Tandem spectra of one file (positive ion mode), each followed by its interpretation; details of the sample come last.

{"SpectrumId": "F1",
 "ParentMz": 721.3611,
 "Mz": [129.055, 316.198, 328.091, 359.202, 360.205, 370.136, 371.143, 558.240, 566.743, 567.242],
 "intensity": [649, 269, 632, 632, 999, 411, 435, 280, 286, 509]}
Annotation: Unassigned. RT 255 s.

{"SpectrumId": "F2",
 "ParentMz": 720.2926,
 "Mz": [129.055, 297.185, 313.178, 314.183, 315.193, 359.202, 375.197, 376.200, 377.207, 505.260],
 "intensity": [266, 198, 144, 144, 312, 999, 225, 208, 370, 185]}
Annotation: Not annotated. RT 256 s.

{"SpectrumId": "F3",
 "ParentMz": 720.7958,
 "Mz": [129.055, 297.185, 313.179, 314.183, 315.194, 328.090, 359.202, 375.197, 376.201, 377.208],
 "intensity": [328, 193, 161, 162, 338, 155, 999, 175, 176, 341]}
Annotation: Unassigned. RT 256 s.

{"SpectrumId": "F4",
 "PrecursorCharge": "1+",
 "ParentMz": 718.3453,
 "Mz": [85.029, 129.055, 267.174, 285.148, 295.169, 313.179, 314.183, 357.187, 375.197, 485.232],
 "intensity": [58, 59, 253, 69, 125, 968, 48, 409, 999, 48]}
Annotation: No confident match or formula. RT 256 s.

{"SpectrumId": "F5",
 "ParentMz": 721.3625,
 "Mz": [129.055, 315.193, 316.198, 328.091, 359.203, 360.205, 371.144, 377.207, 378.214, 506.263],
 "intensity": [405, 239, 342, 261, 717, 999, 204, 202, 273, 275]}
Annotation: No confident match or formula. RT 256 s.

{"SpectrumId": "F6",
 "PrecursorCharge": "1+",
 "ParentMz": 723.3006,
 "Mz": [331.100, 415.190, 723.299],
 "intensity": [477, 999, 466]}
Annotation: Unknown. RT 257 s.

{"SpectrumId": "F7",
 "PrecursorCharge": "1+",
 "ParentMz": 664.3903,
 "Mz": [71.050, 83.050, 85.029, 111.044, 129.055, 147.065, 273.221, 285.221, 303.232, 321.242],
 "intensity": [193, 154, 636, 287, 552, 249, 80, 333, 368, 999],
 "assignment": ["C4H7O+", "C5H7O+", "C4H5O2+", "C6H7O2+", "C6H9O3+", "C6H11O4+", "C19H29O+", "C20H29O+", "C20H31O2+", "C20H33O3+"]}
Annotation: Likely formula C32H54O13 ([M+NH4]+, ion C32H58NO13+). RT 258 s.

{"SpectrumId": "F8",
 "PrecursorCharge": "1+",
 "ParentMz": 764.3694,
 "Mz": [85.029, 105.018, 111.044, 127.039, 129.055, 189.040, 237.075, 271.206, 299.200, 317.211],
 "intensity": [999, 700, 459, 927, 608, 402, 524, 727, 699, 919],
 "assignment": ["C4H5O2+", "C3H5O4+", "C6H7O2+", "C6H7O3+", "C6H9O3+", "C7H9O6+", "C12H13O5+", "C19H27O+", "C20H27O2+", "C20H29O3+"]}
Annotation: Likely formula C35H54O17 ([M+NH4]+, ion C35H58NO17+). Likely class: Prenol lipids. RT 259 s.

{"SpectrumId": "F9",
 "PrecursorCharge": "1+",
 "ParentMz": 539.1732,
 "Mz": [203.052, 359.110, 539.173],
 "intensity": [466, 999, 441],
 "assignment": ["C6H12NaO6+", "C17H20NaO7+", "C23H32NaO13+ (precursor)"]}
Annotation: Composition C23H32NaO13+; not identified further. RT 259 s.

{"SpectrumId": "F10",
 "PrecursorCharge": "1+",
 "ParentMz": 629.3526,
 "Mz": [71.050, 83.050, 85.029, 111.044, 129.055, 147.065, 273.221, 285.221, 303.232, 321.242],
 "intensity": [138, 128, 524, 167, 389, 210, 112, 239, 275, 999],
 "assignment": ["C4H7O+", "C5H7O+", "C4H5O2+", "C6H7O2+", "C6H9O3+", "C6H11O4+", "C19H29O+", "C20H29O+", "C20H31O2+", "C20H33O3+"]}
Annotation: Composition C32H53O12+; not identified further. RT 259 s.

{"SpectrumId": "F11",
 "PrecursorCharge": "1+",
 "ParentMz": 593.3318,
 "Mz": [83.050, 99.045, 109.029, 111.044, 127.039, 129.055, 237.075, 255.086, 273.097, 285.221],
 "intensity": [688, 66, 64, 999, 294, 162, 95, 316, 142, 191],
 "assignment": ["C5H7O+", "C5H7O2+", "C6H5O2+", "C6H7O2+", "C6H7O3+", "C6H9O3+", "C12H13O5+", "C12H15O6+", "C12H17O7+", "C20H29O+"]}
Annotation: Composition C32H49O10+; not identified further. RT 260 s.

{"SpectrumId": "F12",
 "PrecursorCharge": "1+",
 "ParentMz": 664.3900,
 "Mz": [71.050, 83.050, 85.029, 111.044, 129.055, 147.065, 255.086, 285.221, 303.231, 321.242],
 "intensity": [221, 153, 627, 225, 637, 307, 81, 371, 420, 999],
 "assignment": ["C4H7O+", "C5H7O+", "C4H5O2+", "C6H7O2+", "C6H9O3+", "C6H11O4+", "C12H15O6+", "C20H29O+", "C20H31O2+", "C20H33O3+"]}
Annotation: Likely formula C32H54O13 ([M+NH4]+, ion C32H58NO13+). RT 260 s.

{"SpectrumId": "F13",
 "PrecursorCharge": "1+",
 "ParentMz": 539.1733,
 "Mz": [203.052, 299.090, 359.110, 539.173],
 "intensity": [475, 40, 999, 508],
 "assignment": ["C6H12NaO6+", "C15H16NaO5+", "C17H20NaO7+", "C23H32NaO13+ (precursor)"]}
Annotation: Composition C23H32NaO13+; not identified further. RT 260 s.

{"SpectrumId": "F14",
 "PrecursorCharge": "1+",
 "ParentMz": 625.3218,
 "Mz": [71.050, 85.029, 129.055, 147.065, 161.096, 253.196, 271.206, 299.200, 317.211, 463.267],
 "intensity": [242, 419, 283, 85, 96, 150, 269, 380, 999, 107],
 "assignment": ["C4H7O+", "C4H5O2+", "C6H9O3+", "C6H11O4+", "C11H13O+", "C19H25+", "C19H27O+", "C20H27O2+", "C20H29O3+", "C26H39O7+"]}
Annotation: Composition C32H49O12+; not identified further. RT 260 s.

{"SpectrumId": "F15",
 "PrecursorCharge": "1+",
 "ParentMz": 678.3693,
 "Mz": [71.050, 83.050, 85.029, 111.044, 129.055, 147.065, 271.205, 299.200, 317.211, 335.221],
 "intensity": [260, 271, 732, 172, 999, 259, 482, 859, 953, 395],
 "assignment": ["C4H7O+", "C5H7O+", "C4H5O2+", "C6H7O2+", "C6H9O3+", "C6H11O4+", "C19H27O+", "C20H27O2+", "C20H29O3+", "C20H31O4+"]}
Annotation: Likely formula C32H52O14 ([M+NH4]+, ion C32H56NO14+). Likely class: Prenol lipids. RT 262 s.

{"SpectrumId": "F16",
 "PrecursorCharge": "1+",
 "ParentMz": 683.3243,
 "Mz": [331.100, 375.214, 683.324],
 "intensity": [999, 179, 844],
 "assignment": ["C12H20NaO9+", "C20H32NaO5+", "C32H52NaO14+ (precursor)"]}
Annotation: Likely formula C32H52O14 ([M+Na]+, ion C32H52NaO14+). RT 262 s.

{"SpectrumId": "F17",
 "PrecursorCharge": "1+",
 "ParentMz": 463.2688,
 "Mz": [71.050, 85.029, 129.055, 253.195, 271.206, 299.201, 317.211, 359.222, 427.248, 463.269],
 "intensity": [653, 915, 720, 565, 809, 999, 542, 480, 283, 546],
 "assignment": ["C4H7O+", "C4H5O2+", "C6H9O3+", "C19H25+", "C19H27O+", "C20H27O2+", "C20H29O3+", "C22H31O4+", "C26H35O5+ loss of 2 H2O", "C26H39O7+ (precursor)"]}
Annotation: Composition C26H39O7+; not identified further. RT 262 s.

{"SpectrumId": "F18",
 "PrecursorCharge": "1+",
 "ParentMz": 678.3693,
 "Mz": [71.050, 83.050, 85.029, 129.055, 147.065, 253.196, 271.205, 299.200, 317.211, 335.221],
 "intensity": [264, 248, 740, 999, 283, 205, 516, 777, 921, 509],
 "assignment": ["C4H7O+", "C5H7O+", "C4H5O2+", "C6H9O3+", "C6H11O4+", "C19H25+", "C19H27O+", "C20H27O2+", "C20H29O3+", "C20H31O4+"]}
Annotation: Likely formula C32H52O14 ([M+NH4]+, ion C32H56NO14+). RT 263 s.

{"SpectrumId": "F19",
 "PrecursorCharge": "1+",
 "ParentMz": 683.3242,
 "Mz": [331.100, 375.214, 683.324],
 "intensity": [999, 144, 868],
 "assignment": ["C12H20NaO9+", "C20H32NaO5+", "C32H52NaO14+ (precursor)"]}
Annotation: Likely formula C32H52O14 ([M+Na]+, ion C32H52NaO14+). RT 263 s.

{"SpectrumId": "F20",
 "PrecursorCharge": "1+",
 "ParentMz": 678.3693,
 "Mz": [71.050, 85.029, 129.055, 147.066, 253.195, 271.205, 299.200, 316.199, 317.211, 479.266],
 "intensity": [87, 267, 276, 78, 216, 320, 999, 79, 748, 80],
 "assignment": ["C4H7O+", "C4H5O2+", "C6H9O3+", "C6H11O4+", "C19H25+", "C19H27O+", "C20H27O2+", "", "C20H29O3+", ""]}
Annotation: Likely formula C32H52O14 ([M+NH4]+, ion C32H56NO14+). Likely class: Prenol lipids. RT 264 s.

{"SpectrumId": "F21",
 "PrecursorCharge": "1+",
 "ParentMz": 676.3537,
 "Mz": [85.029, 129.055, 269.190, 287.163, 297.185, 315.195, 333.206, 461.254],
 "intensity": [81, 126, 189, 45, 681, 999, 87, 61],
 "assignment": ["C4H5O2+", "C6H9O3+", "C19H25O+", "C18H23O3+", "C20H25O2+", "C20H27O3+", "C20H29O4+", ""]}
Annotation: Likely formula C32H50O14 ([M+NH4]+, ion C32H54NO14+). Likely class: Prenol lipids. RT 264 s.

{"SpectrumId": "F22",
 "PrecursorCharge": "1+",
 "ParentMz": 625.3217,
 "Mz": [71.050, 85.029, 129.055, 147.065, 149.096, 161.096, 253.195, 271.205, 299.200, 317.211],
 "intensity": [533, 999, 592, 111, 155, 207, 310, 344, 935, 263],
 "assignment": ["C4H7O+", "C4H5O2+", "C6H9O3+", "C6H11O4+", "C10H13O+", "C11H13O+", "C19H25+", "C19H27O+", "C20H27O2+", "C20H29O3+"]}
Annotation: Likely formula C32H48O12 ([M+H]+, ion C32H49O12+). RT 264 s.

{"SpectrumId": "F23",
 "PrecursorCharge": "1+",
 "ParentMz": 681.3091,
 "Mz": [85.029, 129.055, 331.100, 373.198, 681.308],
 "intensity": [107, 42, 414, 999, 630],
 "assignment": ["C4H5O2+", "C6H9O3+", "C12H20NaO9+", "C20H30NaO5+", "C32H50NaO14+ (precursor)"]}
Annotation: Likely formula C32H50O14 ([M+Na]+, ion C32H50NaO14+). RT 264 s.

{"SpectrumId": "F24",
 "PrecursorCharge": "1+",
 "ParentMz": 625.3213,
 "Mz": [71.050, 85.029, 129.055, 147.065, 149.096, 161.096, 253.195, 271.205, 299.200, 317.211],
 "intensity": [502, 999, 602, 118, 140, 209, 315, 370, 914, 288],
 "assignment": ["C4H7O+", "C4H5O2+", "C6H9O3+", "C6H11O4+", "C10H13O+", "C11H13O+", "C19H25+", "C19H27O+", "C20H27O2+", "C20H29O3+"]}
Annotation: Likely formula C32H48O12 ([M+H]+, ion C32H49O12+). RT 265 s.

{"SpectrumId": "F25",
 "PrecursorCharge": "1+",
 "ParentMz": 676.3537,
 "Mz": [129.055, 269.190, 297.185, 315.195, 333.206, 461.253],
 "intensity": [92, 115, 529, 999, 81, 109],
 "assignment": ["C6H9O3+", "C19H25O+", "C20H25O2+", "C20H27O3+", "C20H29O4+", ""]}
Annotation: Likely formula C32H50O14 ([M+NH4]+, ion C32H54NO14+). RT 265 s.

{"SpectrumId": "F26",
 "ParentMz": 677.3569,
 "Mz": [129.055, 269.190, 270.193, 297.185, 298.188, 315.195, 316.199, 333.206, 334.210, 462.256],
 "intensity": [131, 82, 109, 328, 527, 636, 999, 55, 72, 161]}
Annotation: Unknown. RT 265 s.

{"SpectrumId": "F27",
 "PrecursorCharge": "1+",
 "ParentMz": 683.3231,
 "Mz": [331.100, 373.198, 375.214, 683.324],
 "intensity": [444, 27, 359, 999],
 "assignment": ["C12H20NaO9+", "C20H30NaO5+", "C20H32NaO5+", "C32H52NaO14+ (precursor)"]}
Annotation: Likely formula C32H52O14 ([M+Na]+, ion C32H52NaO14+). RT 266 s.

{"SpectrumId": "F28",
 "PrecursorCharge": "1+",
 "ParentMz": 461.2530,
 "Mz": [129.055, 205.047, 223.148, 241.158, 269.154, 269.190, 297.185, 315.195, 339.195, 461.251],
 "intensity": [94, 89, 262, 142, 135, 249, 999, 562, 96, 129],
 "assignment": ["C6H9O3+", "", "C17H19+", "C17H21O+", "C18H21O2+", "C19H25O+", "C20H25O2+", "C20H27O3+", "C22H27O3+", "C26H37O7+ (precursor)"]}
Annotation: Composition C26H37O7+; not identified further. RT 266 s.

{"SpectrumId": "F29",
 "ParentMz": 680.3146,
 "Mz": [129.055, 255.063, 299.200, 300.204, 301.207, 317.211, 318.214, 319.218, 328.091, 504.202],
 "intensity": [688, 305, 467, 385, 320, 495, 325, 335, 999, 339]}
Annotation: No annotation. RT 266 s.

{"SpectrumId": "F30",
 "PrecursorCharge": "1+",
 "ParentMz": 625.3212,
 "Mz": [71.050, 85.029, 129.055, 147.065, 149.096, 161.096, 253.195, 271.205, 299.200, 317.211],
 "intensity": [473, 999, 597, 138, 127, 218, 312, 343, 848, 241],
 "assignment": ["C4H7O+", "C4H5O2+", "C6H9O3+", "C6H11O4+", "C10H13O+", "C11H13O+", "C19H25+", "C19H27O+", "C20H27O2+", "C20H29O3+"]}
Annotation: Likely formula C32H48O12 ([M+H]+, ion C32H49O12+). RT 266 s.

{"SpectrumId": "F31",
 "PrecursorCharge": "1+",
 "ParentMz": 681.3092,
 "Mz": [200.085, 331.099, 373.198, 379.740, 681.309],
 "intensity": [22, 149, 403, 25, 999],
 "assignment": ["", "C12H20NaO9+", "C20H30NaO5+", "", "C32H50NaO14+ (precursor)"]}
Annotation: Composition C32H50NaO14+; not identified further. Likely class: Prenol lipids. RT 267 s.

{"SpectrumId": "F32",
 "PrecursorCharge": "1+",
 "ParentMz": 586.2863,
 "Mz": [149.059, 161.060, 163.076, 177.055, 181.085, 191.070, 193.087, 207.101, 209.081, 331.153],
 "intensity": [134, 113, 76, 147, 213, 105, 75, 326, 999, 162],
 "assignment": ["C9H9O2+", "C10H9O2+", "C10H11O2+", "C10H9O3+", "C10H13O3+", "C11H11O3+", "C11H13O3+", "C12H15O3+", "C11H13O4+", "C19H23O5+"]}
Annotation: Likely formula C28H40O12 ([M+NH4]+, ion C28H44NO12+). RT 267 s.

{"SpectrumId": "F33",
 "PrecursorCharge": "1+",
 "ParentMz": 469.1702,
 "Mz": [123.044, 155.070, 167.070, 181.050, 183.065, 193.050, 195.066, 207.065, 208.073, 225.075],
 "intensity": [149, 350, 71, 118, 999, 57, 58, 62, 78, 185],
 "assignment": ["C7H7O2+", "C8H11O3+", "C9H11O3+", "C9H9O4+", "C9H11O4+", "C10H9O4+", "C10H11O4+", "C11H11O4+", "", "C11H13O5+"]}
Annotation: Likely formula C22H28O11 ([M+H]+, ion C22H29O11+). RT 268 s.
Chance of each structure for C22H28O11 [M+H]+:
  COc1cc(C(=O)C(CO)Oc2c(OC)cc(C(O)C(O)CO)cc2OC)cc(OC)c1O (in silico) 0.13
  something else 0.87

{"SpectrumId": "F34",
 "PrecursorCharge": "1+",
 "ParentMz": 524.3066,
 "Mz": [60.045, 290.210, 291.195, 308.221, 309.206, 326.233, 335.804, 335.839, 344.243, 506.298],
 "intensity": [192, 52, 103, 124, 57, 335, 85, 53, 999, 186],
 "assignment": ["C2H6NO+", "", "", "", "", "C18H32NO4+", "", "", "C18H34NO5+", "C24H44NO10+ loss of H2O"]}
Annotation: Likely formula C24H45NO11 ([M+H]+, ion C24H46NO11+). Likely class: Fatty Acyls. RT 270 s.

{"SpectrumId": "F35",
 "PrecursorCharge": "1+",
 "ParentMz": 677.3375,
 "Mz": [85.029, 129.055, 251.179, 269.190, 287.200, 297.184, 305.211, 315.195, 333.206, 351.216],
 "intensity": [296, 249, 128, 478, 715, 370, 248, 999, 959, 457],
 "assignment": ["C4H5O2+", "C6H9O3+", "C19H23+", "C19H25O+", "C19H27O2+", "C20H25O2+", "C19H29O3+", "C20H27O3+", "C20H29O4+", "C20H31O5+"]}
Annotation: Likely formula C32H52O15 ([M+H]+, ion C32H53O15+). RT 270 s.

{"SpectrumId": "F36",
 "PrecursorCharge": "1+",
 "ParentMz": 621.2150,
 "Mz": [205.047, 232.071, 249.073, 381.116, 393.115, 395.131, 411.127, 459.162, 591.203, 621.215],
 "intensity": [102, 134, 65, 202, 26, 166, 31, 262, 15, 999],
 "assignment": ["C9H10NaO4+", "C11H13NaO4+•", "C11H14NaO5+", "C16H22NaO9+", "C17H22NaO9+", "C17H24NaO9+", "", "C22H28NaO9+", "C27H36NaO13+ loss of CH2O", "C28H38NaO14+ (precursor)"]}
Annotation: Likely formula C28H38O14 ([M+Na]+, ion C28H38NaO14+). RT 270 s.
Chance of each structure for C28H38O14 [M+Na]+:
  COc1cc(C=CCO)cc(OC)c1OC(CO)C(O)c1cc(OC)c(OC2OC(CO)C(O)C(O)C2O)c(OC)c1 0.44
  COc1cc(C(O)C(COC2OC(CO)C(O)C(O)C2O)Oc2c(OC)cc(CC=CO)cc2OC)cc(OC)c1O 0.04
  COc1cc(OC(CO)C(O)c2cc(OC)c(OC3OC(CO)C(O)C(O)C3O)c(OC)c2)c(OC)cc1C=CCO 0.04
  something else 0.48

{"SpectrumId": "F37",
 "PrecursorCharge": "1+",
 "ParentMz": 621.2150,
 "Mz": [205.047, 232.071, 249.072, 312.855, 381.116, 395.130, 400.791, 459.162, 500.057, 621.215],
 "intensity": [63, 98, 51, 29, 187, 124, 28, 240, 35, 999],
 "assignment": ["C9H10NaO4+", "C11H13NaO4+•", "", "", "C16H22NaO9+", "C17H24NaO9+", "", "C22H28NaO9+", "", "C28H38NaO14+ (precursor)"]}
Annotation: Likely formula C28H38O14 ([M+Na]+, ion C28H38NaO14+). Likely class: Lignan glycosides. RT 271 s.
Chance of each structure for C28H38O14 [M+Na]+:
  COc1cc(C=CCO)cc(OC)c1OC(CO)C(O)c1cc(OC)c(OC2OC(CO)C(O)C(O)C2O)c(OC)c1 0.44
  COc1cc(C(O)C(COC2OC(CO)C(O)C(O)C2O)Oc2c(OC)cc(CC=CO)cc2OC)cc(OC)c1O 0.04
  COc1cc(OC(CO)C(O)c2cc(OC)c(OC3OC(CO)C(O)C(O)C3O)c(OC)c2)c(OC)cc1C=CCO 0.04
  something else 0.48

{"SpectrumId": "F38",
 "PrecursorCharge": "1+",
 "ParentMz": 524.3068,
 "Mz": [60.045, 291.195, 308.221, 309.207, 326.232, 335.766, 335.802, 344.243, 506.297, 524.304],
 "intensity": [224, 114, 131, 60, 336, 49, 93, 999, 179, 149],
 "assignment": ["C2H6NO+", "", "", "", "C18H32NO4+", "", "", "C18H34NO5+", "C24H44NO10+ loss of H2O", "C24H46NO11+ (precursor)"]}
Annotation: Likely formula C24H45NO11 ([M+H]+, ion C24H46NO11+). RT 272 s.

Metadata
Species: Stokesia
Acquired on: Orbitrap Fusion
Sample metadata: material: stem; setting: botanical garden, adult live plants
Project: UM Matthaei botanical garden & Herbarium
Keywords: Plant peptides
Accession: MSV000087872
